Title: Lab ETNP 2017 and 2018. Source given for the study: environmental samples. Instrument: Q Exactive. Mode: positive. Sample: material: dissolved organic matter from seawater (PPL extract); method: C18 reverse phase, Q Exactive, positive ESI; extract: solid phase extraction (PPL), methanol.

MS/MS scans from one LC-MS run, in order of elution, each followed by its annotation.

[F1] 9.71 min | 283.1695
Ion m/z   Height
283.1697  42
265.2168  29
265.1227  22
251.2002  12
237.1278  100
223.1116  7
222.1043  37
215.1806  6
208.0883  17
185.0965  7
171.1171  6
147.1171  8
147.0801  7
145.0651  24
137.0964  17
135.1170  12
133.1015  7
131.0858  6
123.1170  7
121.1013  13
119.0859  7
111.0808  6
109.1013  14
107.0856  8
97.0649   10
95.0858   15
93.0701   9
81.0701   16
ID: Composition C19H23O2+; not identified further.
Annotated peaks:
- 81.0701 C6H9+
- 93.0701 C7H9+
- 95.0858 C7H11+
- 97.0649 C6H9O+
- 107.0856 C8H11+
- 109.1013 C8H13+
- 111.0808 C7H11O+
- 119.0859 C9H11+
- 121.1013 C9H13+
- 123.1170 C9H15+
- 131.0858 C10H11+
- 133.1015 C10H13+
- 135.1170 C10H15+
- 137.0964 C9H13O+
- 145.0651 C10H9O+
- 147.0801 C10H11O+
- 147.1171 C11H15+
- 171.1171 C13H15+
- 185.0965 C13H13O+
- 208.0883 C15H12O+•
- 222.1043 C16H14O+•
- 223.1116 C16H15O+
- 237.1278 C17H17O+
- 283.1697 C19H23O2+ (precursor)

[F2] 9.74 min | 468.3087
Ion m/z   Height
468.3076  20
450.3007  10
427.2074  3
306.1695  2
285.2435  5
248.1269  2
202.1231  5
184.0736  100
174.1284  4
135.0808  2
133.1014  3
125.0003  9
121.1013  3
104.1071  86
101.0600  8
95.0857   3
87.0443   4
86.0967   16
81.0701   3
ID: [M+H]+ of LPC 14:0, C22H46NO7P (rule-based lipid annotation). The spectrum gives chain length, not branching or attachment site.
Annotated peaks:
- 86.0967 C5H12N+
- 87.0443 C4H7O2+
- 101.0600 C5H9O2+
- 104.1071 C5H14NO+
- 125.0003 C2H6O4P+
- 184.0736 C5H15NO4P+
- 202.1231 C13H16NO+
- 285.2435 C17H33O3+
- 468.3076 C22H47NO7P+ (precursor)

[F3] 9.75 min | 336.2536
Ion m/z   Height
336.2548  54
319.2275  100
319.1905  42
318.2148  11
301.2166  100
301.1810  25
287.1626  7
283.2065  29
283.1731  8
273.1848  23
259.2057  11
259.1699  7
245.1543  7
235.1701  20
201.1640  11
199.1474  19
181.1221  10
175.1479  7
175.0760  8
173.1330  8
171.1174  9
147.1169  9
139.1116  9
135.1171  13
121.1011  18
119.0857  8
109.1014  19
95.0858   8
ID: C20H34NO3+; most likely C20H30O3 as [M+NH4]+. No structure assigned.
Annotated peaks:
- 95.0858 C7H11+
- 109.1014 C8H13+
- 119.0857 C9H11+
- 121.1011 C9H13+
- 135.1171 C10H15+
- 139.1116 C9H15O+
- 147.1169 C11H15+
- 171.1174 C13H15+
- 173.1330 C13H17+
- 175.0760 C11H11O2+
- 175.1479 C13H19+
- 181.1221 C11H17O2+
- 201.1640 C15H21+
- 235.1701 C15H23O2+
- 259.1699 C17H23O2+
- 259.2057 C18H27O+
- 273.1848 C18H25O2+
- 283.2065 C20H27O+
- 301.2166 C20H29O2+
- 319.2275 C20H31O3+
- 336.2548 C20H34NO3+ (precursor)

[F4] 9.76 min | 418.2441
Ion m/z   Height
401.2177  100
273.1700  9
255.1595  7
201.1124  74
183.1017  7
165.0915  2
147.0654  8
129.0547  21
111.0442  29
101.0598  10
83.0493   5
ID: Composition C20H36NO8+; not identified further.
Annotated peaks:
- 83.0493 C5H7O+
- 101.0598 C5H9O2+
- 111.0442 C6H7O2+
- 129.0547 C6H9O3+
- 147.0654 C6H11O4+
- 183.1017 C10H15O3+
- 201.1124 C10H17O4+
- 255.1595 C14H23O4+
- 273.1700 C14H25O5+
- 401.2177 C20H33O8+

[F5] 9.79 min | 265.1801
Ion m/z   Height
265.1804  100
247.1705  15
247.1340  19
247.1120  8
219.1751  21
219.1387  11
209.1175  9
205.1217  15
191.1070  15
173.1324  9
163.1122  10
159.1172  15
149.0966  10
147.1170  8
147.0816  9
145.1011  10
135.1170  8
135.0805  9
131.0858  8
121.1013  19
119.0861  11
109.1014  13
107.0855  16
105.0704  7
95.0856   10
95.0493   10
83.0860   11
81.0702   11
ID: Composition C16H25O3+; not identified further.
Annotated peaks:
- 81.0702 C6H9+
- 83.0860 C6H11+
- 95.0493 C6H7O+
- 95.0856 C7H11+
- 105.0704 C8H9+
- 107.0855 C8H11+
- 109.1014 C8H13+
- 119.0861 C9H11+
- 121.1013 C9H13+
- 131.0858 C10H11+
- 135.0805 C9H11O+
- 135.1170 C10H15+
- 145.1011 C11H13+
- 147.0816 C10H11O+
- 147.1170 C11H15+
- 149.0966 C10H13O+
- 159.1172 C12H15+
- 163.1122 C11H15O+
- 173.1324 C13H17+
- 191.1070 C12H15O2+
- 205.1217 C13H17O2+
- 209.1175 C12H17O3+
- 219.1387 C14H19O2+
- 219.1751 C15H23O+
- 247.1705 C16H23O2+
- 265.1804 C16H25O3+ (precursor)

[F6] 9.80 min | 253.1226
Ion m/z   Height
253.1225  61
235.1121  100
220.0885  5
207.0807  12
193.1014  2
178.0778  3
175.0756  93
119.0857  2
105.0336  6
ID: C17H17O2+; most likely C17H16O2 as [M+H]+. No structure assigned.
Annotated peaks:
- 105.0336 C7H5O+
- 175.0756 C11H11O2+
- 207.0807 C15H11O+
- 235.1121 C17H15O+
- 253.1225 C17H17O2+ (precursor)

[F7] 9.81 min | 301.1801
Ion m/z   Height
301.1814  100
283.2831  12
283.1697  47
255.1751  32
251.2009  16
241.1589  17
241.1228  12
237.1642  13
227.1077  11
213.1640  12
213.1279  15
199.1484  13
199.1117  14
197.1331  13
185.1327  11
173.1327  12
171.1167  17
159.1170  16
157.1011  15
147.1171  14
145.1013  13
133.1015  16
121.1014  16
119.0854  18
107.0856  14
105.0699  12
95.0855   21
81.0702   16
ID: Composition C19H25O3+; not identified further. Possibly an in-source product of F3.
Annotated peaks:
- 81.0702 C6H9+
- 95.0855 C7H11+
- 105.0699 C8H9+
- 107.0856 C8H11+
- 119.0854 C9H11+
- 121.1014 C9H13+
- 133.1015 C10H13+
- 145.1013 C11H13+
- 147.1171 C11H15+
- 157.1011 C12H13+
- 159.1170 C12H15+
- 171.1167 C13H15+
- 173.1327 C13H17+
- 185.1327 C14H17+
- 197.1331 C15H17+
- 199.1117 C14H15O+
- 199.1484 C15H19+
- 213.1279 C15H17O+
- 213.1640 C16H21+
- 227.1077 C15H15O2+
- 237.1642 C18H21+
- 241.1228 C16H17O2+
- 241.1589 C17H21O+
- 255.1751 C18H23O+
- 283.1697 C19H23O2+
- 301.1814 C19H25O3+ (precursor)

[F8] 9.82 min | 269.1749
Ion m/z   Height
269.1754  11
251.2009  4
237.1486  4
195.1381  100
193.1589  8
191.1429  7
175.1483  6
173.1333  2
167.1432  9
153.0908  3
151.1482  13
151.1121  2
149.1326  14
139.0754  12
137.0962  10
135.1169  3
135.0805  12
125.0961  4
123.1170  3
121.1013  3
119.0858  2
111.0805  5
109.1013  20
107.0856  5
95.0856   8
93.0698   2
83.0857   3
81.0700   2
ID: C15H25O4+; most likely C15H24O4 as [M+H]+. No structure assigned.
Annotated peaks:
- 95.0856 C7H11+
- 107.0856 C8H11+
- 109.1013 C8H13+
- 111.0805 C7H11O+
- 125.0961 C8H13O+
- 135.0805 C9H11O+
- 137.0962 C9H13O+
- 139.0754 C8H11O2+
- 149.1326 C11H17+
- 151.1482 C11H19+
- 167.1432 C11H19O+
- 175.1483 C13H19+
- 191.1429 C13H19O+
- 193.1589 C13H21O+
- 195.1381 C12H19O2+
- 237.1486 C14H21O3+
- 269.1754 C15H25O4+ (precursor)
